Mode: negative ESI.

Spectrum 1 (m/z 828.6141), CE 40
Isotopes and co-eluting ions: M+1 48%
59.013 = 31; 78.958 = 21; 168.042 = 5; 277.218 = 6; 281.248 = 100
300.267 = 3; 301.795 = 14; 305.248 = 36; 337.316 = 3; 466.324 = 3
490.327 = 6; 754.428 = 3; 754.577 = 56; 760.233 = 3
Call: C46H87NO9P-; most likely C44H84NO7P as [M+CH3COO]-. No structure assigned. Likely class: Glycerophospholipids. Estimated probability 0.93. RT = 6.2 min.
Peak assignments: 754.577 C43H81NO7P- (C3H6O2 lost) | 305.248 C20H33O2- | 281.248 C18H33O2- | 277.218 C18H29O2- | 168.042 C4H11NO4P-

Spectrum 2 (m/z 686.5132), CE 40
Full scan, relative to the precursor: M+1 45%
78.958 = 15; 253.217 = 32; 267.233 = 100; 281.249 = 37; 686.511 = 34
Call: C38H73NO7P-; most likely C38H74NO7P as [M-H]-. No structure assigned. Likely class: Glycerophospholipids. Estimated probability 0.98. RT = 6.0 min.
Peak assignments: 686.511 C38H73NO7P- precursor | 281.249 C18H33O2- | 267.233 C17H31O2- | 253.217 C16H29O2-

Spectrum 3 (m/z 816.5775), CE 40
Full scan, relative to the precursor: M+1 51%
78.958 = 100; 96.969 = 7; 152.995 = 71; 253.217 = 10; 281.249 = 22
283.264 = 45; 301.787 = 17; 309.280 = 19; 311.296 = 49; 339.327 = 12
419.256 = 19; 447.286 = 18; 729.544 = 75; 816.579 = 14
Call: [M-H]- of PS 38:1, C44H84NO10P (rule-based lipid annotation). RT = 6.0 min.
Peak assignments: 816.579 C44H83NO10P- precursor | 729.544 C41H78O8P- (C3H5NO2 lost) | 447.286 C23H44O6P- | 419.256 C21H40O6P- | 339.327 C22H43O2- | 311.296 C20H39O2- | 309.280 C20H37O2- | 283.264 C18H35O2- | 281.249 C18H33O2- | 253.217 C16H29O2- | 152.995 C3H6O5P- | 96.969 H2O4P-

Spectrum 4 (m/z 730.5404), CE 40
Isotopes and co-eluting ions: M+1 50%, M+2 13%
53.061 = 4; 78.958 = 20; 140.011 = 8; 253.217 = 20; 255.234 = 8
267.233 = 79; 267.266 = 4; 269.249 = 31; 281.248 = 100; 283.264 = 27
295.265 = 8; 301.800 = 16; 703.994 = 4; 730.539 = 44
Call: phosphatidylethanolamine; PE 35:1; C40H78NO8P; [M-H]-. RT = 6.4 min.
Peak assignments: 730.539 C40H77NO8P- precursor | 283.264 C18H35O2- | 281.248 C18H33O2- | 267.233 C17H31O2- | 253.217 C16H29O2- | 140.011 C2H7NO4P-

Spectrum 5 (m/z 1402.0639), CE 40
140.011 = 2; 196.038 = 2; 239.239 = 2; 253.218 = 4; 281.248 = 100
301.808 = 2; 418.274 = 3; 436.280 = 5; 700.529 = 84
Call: Ion formula C78H151N2O14P2-; adduct and structure open. Likely class: Glycerophospholipids. Another ion of the same compound would help confirm this. Estimated probability 0.98. RT = 6.4 min.
Peak assignments: 281.248 C18H33O2- | 253.218 C16H29O2-

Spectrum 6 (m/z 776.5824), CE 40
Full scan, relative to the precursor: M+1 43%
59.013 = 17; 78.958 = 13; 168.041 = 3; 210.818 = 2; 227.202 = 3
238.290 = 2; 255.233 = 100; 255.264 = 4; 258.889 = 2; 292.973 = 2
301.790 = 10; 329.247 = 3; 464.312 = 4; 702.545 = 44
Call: C42H83NO9P-; most likely C40H80NO7P as [M+CH3COO]-. No structure assigned. Likely class: Glycerophospholipids. Estimated probability 0.93. RT = 6.1 min.
Peak assignments: 702.545 C39H77NO7P- (C3H6O2 lost) | 255.233 C16H31O2-

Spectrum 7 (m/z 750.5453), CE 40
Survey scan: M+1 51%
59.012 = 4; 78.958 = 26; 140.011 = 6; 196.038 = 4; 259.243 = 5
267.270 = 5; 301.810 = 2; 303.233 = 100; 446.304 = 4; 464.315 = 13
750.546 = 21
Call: Ion formula C43H77NO7P-; adduct and structure open. Likely class: Glycerophospholipids. Estimated probability 1.00. RT = 6.4 min.
Peak assignments: 750.546 C43H77NO7P- precursor | 464.315 C23H47NO6P- | 303.233 C20H31O2- | 267.270 C18H35O- | 259.243 C19H31- | 140.011 C2H7NO4P-

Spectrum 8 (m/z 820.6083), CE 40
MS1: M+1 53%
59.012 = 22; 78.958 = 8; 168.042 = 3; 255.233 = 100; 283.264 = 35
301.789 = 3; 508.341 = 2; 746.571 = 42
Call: Lipid: PC 16:0_18:0 (C42H84NO8P, [M+CH3COO]-). RT = 6.5 min.
Peak assignments: 746.571 C41H81NO8P- (C3H6O2 lost) | 283.264 C18H35O2- | 255.233 C16H31O2-

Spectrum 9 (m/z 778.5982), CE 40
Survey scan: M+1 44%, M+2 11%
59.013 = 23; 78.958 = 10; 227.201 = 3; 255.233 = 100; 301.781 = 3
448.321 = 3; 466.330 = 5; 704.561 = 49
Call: C42H85NO9P-; most likely C40H82NO7P as [M+CH3COO]-. No structure assigned. Estimated probability 0.93. RT = 6.2 min.
Peak assignments: 704.561 C39H79NO7P- (C3H6O2 lost) | 466.330 C23H49NO6P- | 255.233 C16H31O2-

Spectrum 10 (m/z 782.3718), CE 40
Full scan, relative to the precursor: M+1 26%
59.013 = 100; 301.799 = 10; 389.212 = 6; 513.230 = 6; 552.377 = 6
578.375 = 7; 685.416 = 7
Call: Not annotated. RT = 6.1 min

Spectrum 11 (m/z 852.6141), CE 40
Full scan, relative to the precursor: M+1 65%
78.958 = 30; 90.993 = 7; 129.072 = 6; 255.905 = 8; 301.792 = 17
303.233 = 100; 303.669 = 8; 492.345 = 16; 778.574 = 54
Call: C48H87NO9P-; most likely C46H84NO7P as [M+CH3COO]-. No structure assigned. Likely class: Glycerophospholipids. Estimated probability 0.92. RT = 6.2 min.
Peak assignments: 778.574 C45H81NO7P- (C3H6O2 lost) | 492.345 C25H51NO6P- | 303.233 C20H31O2-

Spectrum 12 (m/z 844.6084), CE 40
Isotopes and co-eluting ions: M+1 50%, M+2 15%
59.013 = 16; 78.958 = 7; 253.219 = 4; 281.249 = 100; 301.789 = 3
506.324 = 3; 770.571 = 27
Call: PC 18:1_18:1, C44H84NO8P, [M+CH3COO]-; phosphatidylcholine by its class-specific fragments. Chain lengths come from the fragments; sn-positions and double-bond positions are open. RT = 5.9 min.
Peak assignments: 770.571 C43H81NO8P- (C3H6O2 lost) | 281.249 C18H33O2-

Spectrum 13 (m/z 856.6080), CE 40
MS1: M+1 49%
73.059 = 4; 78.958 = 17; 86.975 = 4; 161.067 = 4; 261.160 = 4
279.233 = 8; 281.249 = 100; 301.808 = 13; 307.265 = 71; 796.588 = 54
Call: Lipid: PC 18:1_20:2 (C46H86NO8P, [M+HCOO]-). RT = 6.0 min.
Peak assignments: 796.588 C45H83NO8P- (C2H4O2 lost) | 307.265 C20H35O2- | 281.249 C18H33O2- | 279.233 C18H31O2-

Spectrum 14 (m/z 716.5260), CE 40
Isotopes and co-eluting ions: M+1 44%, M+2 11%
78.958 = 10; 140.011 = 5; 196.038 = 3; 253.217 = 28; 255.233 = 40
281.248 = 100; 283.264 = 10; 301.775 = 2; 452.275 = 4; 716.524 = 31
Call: Head-group and chain ions give phosphatidylethanolamine: PE 16:0_18:1, C39H76NO8P, [M-H]-. RT = 6.0 min.
Peak assignments: 716.524 C39H75NO8P- precursor | 283.264 C18H35O2- | 281.248 C18H33O2- | 255.233 C16H31O2- | 253.217 C16H29O2- | 140.011 C2H7NO4P-

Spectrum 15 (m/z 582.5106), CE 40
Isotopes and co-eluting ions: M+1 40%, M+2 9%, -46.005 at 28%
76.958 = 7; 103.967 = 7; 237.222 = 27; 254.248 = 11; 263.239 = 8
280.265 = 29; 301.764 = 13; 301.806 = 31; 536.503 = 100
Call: Ion formula C35H68NO5-; adduct and structure open. Estimated probability 1.00. RT = 6.0 min.
Peak assignments: 536.503 C34H66NO3- (CH2O2 lost) | 280.265 C18H34NO- | 254.248 C16H32NO- | 237.222 C16H29O-

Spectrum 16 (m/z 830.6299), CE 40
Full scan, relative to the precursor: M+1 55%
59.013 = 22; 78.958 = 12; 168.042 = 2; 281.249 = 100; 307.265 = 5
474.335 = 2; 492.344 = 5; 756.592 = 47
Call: [M+CH3COO]- of PC O-36:2, C44H86NO7P; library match, given at the level the spectrum supports. Sum composition; the individual chains are not resolved. (ether phosphatidylcholine). RT = 6.3 min.
Peak assignments: 756.592 C43H83NO7P- (C3H6O2 lost) | 474.335 C25H49NO5P- | 307.265 C20H35O2- | 281.249 C18H33O2-

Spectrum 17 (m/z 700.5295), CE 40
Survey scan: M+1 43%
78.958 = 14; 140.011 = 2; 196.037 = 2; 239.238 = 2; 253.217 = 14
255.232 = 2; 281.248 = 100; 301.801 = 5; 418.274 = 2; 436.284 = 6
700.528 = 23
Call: Ion formula C39H75NO7P-; adduct and structure open. Likely class: Glycerophospholipids. Estimated probability 1.00. RT = 6.4 min.
Peak assignments: 700.528 C39H75NO7P- precursor | 281.248 C18H33O2- | 253.217 C16H29O2-

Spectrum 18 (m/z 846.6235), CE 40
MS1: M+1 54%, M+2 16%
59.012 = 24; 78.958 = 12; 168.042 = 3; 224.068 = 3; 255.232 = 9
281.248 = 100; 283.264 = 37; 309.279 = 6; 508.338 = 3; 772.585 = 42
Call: [M+CH3COO]- of PC 18:0_18:1, C44H86NO8P (rule-based lipid annotation). Double-bond positions are not determined. RT = 6.5 min.
Peak assignments: 772.585 C43H83NO8P- (C3H6O2 lost) | 309.279 C20H37O2- | 283.264 C18H35O2- | 281.248 C18H33O2- | 255.232 C16H31O2-

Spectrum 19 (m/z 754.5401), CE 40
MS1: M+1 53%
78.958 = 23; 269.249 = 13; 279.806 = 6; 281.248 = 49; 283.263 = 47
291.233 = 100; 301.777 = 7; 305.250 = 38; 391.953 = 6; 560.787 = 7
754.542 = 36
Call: C42H77NO8P-; most likely C42H78NO8P as [M-H]-. No structure assigned. Likely class: Glycerophospholipids. Estimated probability 0.96. RT = 6.2 min.
Peak assignments: 754.542 C42H77NO8P- precursor | 291.233 C19H31O2- | 283.263 C18H35O2- | 281.248 C18H33O2- | 269.249 C17H33O2-

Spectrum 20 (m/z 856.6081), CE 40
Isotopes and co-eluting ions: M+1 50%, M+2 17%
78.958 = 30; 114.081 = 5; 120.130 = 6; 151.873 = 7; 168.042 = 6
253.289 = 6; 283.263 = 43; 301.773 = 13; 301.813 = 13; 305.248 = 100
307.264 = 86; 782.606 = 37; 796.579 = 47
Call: C47H87NO10P-; most likely C46H86NO8P as [M+HCOO]-. No structure assigned. Likely class: Glycerophospholipids. Estimated probability 0.97. RT = 6.4 min.
Peak assignments: 782.606 C45H85NO7P- (C2H2O3 lost) | 307.264 C20H35O2- | 305.248 C20H33O2- | 283.263 C18H35O2- | 253.289 C18H37-

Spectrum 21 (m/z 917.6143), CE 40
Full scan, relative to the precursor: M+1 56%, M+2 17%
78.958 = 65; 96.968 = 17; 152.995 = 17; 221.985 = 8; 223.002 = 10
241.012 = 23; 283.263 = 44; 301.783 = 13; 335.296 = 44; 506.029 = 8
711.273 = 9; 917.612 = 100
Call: [M-H]- of PI 18:0_22:2, C49H91O13P (rule-based lipid annotation). Chain lengths come from the fragments; sn-positions and double-bond positions are open. RT = 6.0 min.
Peak assignments: 917.612 C49H90O13P- precursor | 283.263 C18H35O2- | 241.012 C6H10O8P- | 152.995 C3H6O5P-

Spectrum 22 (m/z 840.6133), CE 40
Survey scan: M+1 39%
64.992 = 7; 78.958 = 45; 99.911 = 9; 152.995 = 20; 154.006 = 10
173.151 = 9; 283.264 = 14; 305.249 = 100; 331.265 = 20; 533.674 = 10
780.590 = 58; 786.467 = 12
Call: C47H87NO9P-; most likely C46H86NO7P as [M+HCOO]-. No structure assigned. Likely class: Glycerophospholipids. Estimated probability 0.94. RT = 6.2 min.
Peak assignments: 780.590 C45H83NO7P- (C2H4O2 lost) | 305.249 C20H33O2- | 283.264 C18H35O2- | 152.995 C3H6O5P-

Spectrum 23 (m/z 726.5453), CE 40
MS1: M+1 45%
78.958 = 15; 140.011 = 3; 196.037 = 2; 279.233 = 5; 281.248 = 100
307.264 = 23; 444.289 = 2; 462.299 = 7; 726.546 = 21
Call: Lipid PE O-36:3 (C41H78NO7P, [M-H]-); chains and positions are not fixed. Estimated probability 0.94. RT = 6.5 min.
Peak assignments: 726.546 C41H77NO7P- precursor | 462.299 C23H45NO6P- | 307.264 C20H35O2- | 281.248 C18H33O2- | 279.233 C18H31O2-

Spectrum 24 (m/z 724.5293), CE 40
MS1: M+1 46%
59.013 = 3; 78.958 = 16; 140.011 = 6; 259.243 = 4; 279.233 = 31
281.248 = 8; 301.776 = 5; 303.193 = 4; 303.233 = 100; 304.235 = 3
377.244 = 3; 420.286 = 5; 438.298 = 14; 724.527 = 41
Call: C41H75NO7P-; most likely C41H76NO7P as [M-H]-. No structure assigned. Likely class: Glycerophospholipids. Estimated probability 0.96. RT = 5.9 min.
Peak assignments: 724.527 C41H75NO7P- precursor | 438.298 C21H45NO6P- | 303.233 C20H31O2- | 281.248 C18H33O2- | 279.233 C18H31O2- | 140.011 C2H7NO4P-

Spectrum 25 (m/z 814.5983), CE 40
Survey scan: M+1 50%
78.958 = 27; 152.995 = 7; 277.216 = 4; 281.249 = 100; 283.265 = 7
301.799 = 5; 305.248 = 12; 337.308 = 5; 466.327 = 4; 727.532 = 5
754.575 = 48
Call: C45H85NO9P-; most likely C44H84NO7P as [M+HCOO]-. No structure assigned. Likely class: Glycerophospholipids. Estimated probability 0.95. RT = 6.2 min.
Peak assignments: 754.575 C43H81NO7P- (C2H4O2 lost) | 305.248 C20H33O2- | 281.249 C18H33O2- | 152.995 C3H6O5P-

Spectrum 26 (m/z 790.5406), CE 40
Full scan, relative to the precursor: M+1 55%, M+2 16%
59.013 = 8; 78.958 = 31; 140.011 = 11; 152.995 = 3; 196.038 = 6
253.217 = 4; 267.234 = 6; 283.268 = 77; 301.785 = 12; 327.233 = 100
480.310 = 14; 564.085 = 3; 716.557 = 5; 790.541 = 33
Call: C45H77NO8P-; most likely C45H78NO8P as [M-H]-. No structure assigned. Likely class: Glycerophospholipids. Estimated probability 0.97. RT = 5.9 min.
Peak assignments: 790.541 C45H77NO8P- precursor | 480.310 C23H47NO7P- | 327.233 C22H31O2- | 267.234 C17H31O2- | 253.217 C16H29O2- | 196.038 C5H11NO5P- | 140.011 C2H7NO4P-

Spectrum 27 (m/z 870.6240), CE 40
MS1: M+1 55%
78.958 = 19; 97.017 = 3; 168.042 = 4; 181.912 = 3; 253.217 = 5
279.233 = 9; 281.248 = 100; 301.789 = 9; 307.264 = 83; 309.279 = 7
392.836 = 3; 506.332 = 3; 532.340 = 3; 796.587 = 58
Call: Head-group and chain ions give phosphatidylcholine: PC 18:1_20:2, C46H86NO8P, [M+CH3COO]-. Double-bond positions are not determined. RT = 6.0 min.
Peak assignments: 796.587 C45H83NO8P- (C3H6O2 lost) | 309.279 C20H37O2- | 307.264 C20H35O2- | 281.248 C18H33O2- | 279.233 C18H31O2- | 253.217 C16H29O2- | 168.042 C4H11NO4P-

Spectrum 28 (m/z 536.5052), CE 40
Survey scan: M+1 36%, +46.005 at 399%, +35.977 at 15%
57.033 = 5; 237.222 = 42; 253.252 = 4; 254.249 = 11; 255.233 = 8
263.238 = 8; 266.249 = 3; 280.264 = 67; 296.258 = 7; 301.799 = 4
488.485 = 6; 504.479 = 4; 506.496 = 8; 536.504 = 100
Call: Cer 34:1;O2, C34H67NO3, [M-H]- (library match). Sum composition; the individual chains are not resolved. Compound class: ceramide. RT = 6.0 min.
Peak assignments: 536.504 C34H66NO3- precursor | 504.479 C33H62NO2- (CH4O lost) | 296.258 C18H34NO2- | 280.264 C18H34NO- | 263.238 C18H31O- | 255.233 C16H31O2- | 254.249 C16H32NO- | 237.222 C16H29O-

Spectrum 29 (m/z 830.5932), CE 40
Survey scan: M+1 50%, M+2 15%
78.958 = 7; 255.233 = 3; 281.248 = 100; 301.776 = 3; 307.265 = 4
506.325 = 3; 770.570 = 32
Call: phosphatidylcholine; PC 18:1_18:1; C44H84NO8P; [M+HCOO]-. RT = 6.0 min.
Peak assignments: 770.570 C43H81NO8P- (C2H4O2 lost) | 307.265 C20H35O2- | 281.248 C18H33O2-

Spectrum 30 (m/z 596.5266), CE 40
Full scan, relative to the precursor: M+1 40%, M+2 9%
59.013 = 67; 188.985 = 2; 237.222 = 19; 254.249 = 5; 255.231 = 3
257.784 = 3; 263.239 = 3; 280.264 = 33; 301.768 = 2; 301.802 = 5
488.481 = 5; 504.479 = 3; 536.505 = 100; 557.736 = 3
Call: Ion formula C36H70NO5-; adduct and structure open. Likely class: Sphingolipids. Estimated probability 1.00. RT = 6.0 min.
Peak assignments: 536.505 C34H66NO3- (C2H4O2 lost) | 488.481 C33H62NO- | 280.264 C18H34NO- | 254.249 C16H32NO- | 237.222 C16H29O-

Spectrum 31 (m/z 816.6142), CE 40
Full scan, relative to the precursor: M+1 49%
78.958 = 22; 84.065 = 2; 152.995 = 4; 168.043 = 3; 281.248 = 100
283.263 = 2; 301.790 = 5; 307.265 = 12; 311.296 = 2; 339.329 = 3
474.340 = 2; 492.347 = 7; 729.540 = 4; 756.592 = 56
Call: C45H87NO9P-; most likely C44H86NO7P as [M+HCOO]-. No structure assigned. Likely class: Glycerophospholipids. Estimated probability 0.94. RT = 6.3 min.
Peak assignments: 756.592 C43H83NO7P- (C2H4O2 lost) | 307.265 C20H35O2- | 281.248 C18H33O2- | 152.995 C3H6O5P-

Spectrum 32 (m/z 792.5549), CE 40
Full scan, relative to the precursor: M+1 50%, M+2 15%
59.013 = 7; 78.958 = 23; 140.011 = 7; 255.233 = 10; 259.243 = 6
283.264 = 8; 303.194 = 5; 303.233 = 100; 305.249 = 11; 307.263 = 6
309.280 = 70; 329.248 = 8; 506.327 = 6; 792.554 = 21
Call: phosphatidylethanolamine; PE 20:1_20:4; C45H80NO8P; [M-H]-. Double-bond positions are not determined. RT = 6.2 min.
Peak assignments: 792.554 C45H79NO8P- precursor | 329.248 C22H33O2- | 309.280 C20H37O2- | 307.263 C20H35O2- | 303.233 C20H31O2- | 283.264 C18H35O2- | 259.243 C19H31- | 255.233 C16H31O2- | 140.011 C2H7NO4P-

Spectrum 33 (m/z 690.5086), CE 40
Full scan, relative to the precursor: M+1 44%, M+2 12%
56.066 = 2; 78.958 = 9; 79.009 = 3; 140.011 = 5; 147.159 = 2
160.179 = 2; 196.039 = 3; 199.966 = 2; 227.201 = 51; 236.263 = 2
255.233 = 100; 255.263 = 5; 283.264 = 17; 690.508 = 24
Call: Lipid: PE 16:0_16:0 (C37H74NO8P, [M-H]-). The spectrum gives chain length, not branching or attachment site. RT = 5.9 min.
Peak assignments: 690.508 C37H73NO8P- precursor | 283.264 C18H35O2- | 255.233 C16H31O2- | 227.201 C14H27O2- | 140.011 C2H7NO4P-

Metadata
Organism: Homo sapiens; Rickettsia parkeri
MS platform: Thermo Q Exactive HF hybrid Orbitrap
Strain: A549
Material: A549 cells
Treatment: Rickettsia parkeri infection
Time: 4 days
Data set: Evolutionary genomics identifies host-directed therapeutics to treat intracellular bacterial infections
